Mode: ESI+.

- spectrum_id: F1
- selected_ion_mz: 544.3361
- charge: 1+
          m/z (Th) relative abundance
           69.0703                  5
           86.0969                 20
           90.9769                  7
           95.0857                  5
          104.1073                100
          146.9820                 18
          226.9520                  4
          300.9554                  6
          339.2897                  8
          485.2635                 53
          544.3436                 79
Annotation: C26H52NO7P, seen as [M+Na]+: LPC 18:1. The chain is known only by its carbons and double bonds. Belongs to lysophosphatidylcholine. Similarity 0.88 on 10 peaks. Retention time: 10.2 min. Collision energy 40.
Peak formulas, by exact mass: 86.0969 C5H12N+ | 95.0857 C7H11+ | 104.1073 C5H14NO+ | 146.9820 C2H5NaO4P+ | 485.2635 C23H43NaO7P+ loss of C3H9N | 544.3436 C26H52NNaO7P+ precursor

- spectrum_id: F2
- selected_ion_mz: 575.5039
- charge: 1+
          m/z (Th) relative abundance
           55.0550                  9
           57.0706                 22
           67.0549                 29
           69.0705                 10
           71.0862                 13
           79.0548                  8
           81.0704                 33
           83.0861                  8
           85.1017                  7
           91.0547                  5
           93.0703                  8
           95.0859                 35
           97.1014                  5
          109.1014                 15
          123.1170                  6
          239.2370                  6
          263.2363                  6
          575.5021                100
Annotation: Ion formula C37H67O4+; adduct and structure open. Class: Glycerolipids. Retention time: 10.1 min. Collision energy 40.
Peak formulas, by exact mass: 55.0550 C4H7+ | 57.0706 C4H9+ | 67.0549 C5H7+ | 69.0705 C5H9+ | 71.0862 C5H11+ | 79.0548 C6H7+ | 81.0704 C6H9+ | 83.0861 C6H11+ | 85.1017 C6H13+ | 91.0547 C7H7+ | 93.0703 C7H9+ | 95.0859 C7H11+ | 97.1014 C7H13+ | 109.1014 C8H13+ | 123.1170 C9H15+ | 239.2370 C16H31O+ | 263.2363 C18H31O+ | 575.5021 C37H67O4+ precursor

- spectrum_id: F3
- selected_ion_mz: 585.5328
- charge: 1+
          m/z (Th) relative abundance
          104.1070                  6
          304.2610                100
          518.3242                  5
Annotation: Ion formula C36H70N2NaO2+; adduct and structure open. Another ion of the same compound would help confirm this. Retention time: 10.1 min. Collision energy 40.
Peak formulas, by exact mass: 104.1070 C5H14NO+ | 304.2610 C18H35NNaO+

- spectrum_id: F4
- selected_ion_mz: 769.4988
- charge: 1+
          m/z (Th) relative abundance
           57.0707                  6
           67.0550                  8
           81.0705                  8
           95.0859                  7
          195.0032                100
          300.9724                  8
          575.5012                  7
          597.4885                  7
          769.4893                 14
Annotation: Ion C40H75NaO10P+, likely [M+Na]+ of C40H75O10P; structure open. Class: Glycerophospholipids. Retention time: 10.1 min. Collision energy 40.
Peak formulas, by exact mass: 57.0707 C4H9+ | 67.0550 C5H7+ | 81.0705 C6H9+ | 95.0859 C7H11+ | 195.0032 C3H9NaO6P+ | 575.5012 C35H68NaO4+

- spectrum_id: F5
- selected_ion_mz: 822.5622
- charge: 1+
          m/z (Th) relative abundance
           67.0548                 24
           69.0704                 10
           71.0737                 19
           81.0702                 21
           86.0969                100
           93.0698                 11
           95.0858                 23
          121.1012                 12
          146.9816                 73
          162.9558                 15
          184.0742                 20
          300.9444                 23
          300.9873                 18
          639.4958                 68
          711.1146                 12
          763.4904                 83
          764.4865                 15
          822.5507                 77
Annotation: Best ion formula, uncertain: C44H82NNaO9P+. Class: Glycerophospholipids. Another ion of the same compound would help confirm this. Retention time: 10.1 min. Collision energy 40.
Peak formulas, by exact mass: 67.0548 C5H7+ | 69.0704 C5H9+ | 81.0702 C6H9+ | 86.0969 C5H12N+ | 93.0698 C7H9+ | 95.0858 C7H11+ | 121.1012 C9H13+ | 146.9816 C2H5NaO4P+ | 763.4904 C41H73NaO9P+ loss of C3H9N | 764.4865 C40H72NNaO9P+ loss of C4H10

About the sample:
Species: Triticum aestivum
Acquired on: Thermo Q Exactive HF-X Orbitrap
Material: grain
Method: positive polarity, C18
Extract: 80% methanol
Strain: Zhengmai 7698
Run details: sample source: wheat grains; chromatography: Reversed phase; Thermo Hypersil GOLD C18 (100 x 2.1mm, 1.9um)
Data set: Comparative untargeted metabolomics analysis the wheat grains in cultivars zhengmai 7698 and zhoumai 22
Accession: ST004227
